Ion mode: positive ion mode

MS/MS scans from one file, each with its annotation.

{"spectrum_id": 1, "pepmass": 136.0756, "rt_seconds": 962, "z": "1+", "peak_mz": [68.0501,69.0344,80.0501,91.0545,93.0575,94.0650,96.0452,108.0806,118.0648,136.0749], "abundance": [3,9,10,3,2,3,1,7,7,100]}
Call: The ion is C8H10NO+. (p = 1.00).
Peak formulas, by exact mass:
136.0749 = precursor
118.0648 = C8H8N+ (H2O lost)
108.0806 = C7H10N+ (CO lost)
96.0452 = C5H6NO+ (C3H4 lost)
94.0650 = C6H8N+ (C2H2O lost)
93.0575 = C6H7N+•
91.0545 = C7H7+ (CH3NO lost)
80.0501 = C5H6N+ (C3H4O lost)
69.0344 = C4H5O+ (C4H5N lost)
68.0501 = C4H6N+ (C4H4O lost)

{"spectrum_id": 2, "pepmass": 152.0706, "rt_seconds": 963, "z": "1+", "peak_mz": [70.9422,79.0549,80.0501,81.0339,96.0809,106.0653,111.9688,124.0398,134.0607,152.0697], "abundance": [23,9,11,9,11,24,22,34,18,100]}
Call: The ion is C8H10NO2+. (p = 0.98).
Peak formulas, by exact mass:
152.0697 = precursor
134.0607 = C8H8NO+ (H2O lost)
124.0398 = C6H6NO2+ (C2H4 lost)
106.0653 = C7H8N+ (CH2O2 lost)
96.0809 = C6H10N+ (C2O2 lost)
81.0339 = C5H5O+ (C3H5NO lost)
80.0501 = C5H6N+ (C3H4O2 lost)
79.0549 = C6H7+ (C2H3NO2 lost)
Structure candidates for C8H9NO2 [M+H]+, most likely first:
Indoline-5,6-diol, Oc1cc2c(cc1O)NCC2: 0.06
Microindolinone A, O=C1c2cc[nH]c2CCC1O: 0.04
other: 0.90

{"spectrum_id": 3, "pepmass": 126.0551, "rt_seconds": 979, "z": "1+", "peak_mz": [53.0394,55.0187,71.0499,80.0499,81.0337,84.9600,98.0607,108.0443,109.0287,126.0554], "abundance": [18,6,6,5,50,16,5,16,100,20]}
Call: The ion is C6H8NO2+. (p = 0.99).
Peak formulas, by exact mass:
126.0554 = precursor
109.0287 = C6H5O2+ (NH3 lost)
108.0443 = C6H6NO+ (H2O lost)
98.0607 = C5H8NO+ (CO lost)
81.0337 = C5H5O+ (CH3NO lost)
80.0499 = C5H6N+ (CH2O2 lost)
71.0499 = C4H7O+ (C2HNO lost)
55.0187 = C3H3O+ (C3H5NO lost)
53.0394 = C4H5+ (C2H3NO2 lost)

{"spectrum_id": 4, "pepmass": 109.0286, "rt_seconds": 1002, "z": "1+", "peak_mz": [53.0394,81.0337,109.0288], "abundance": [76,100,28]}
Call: The ion is C6H5O2+. (p = 1.00).
Peak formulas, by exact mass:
109.0288 = precursor
81.0337 = C5H5O+ (CO lost)
53.0394 = C4H5+ (C2O2 lost)
Structure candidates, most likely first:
1,4-benzoquinone, O=C1C=CC(=O)C=C1 as [M+H]+: 0.27
5-Hydroxymethyl-2-furancarboxaldehyde, O=Cc1ccc(CO)o1 as [M+H-H2O]+: 0.10
1,2-Benzoquinone, O=C1C=CC=CC1=O as [M+H]+: 0.06
other: 0.57
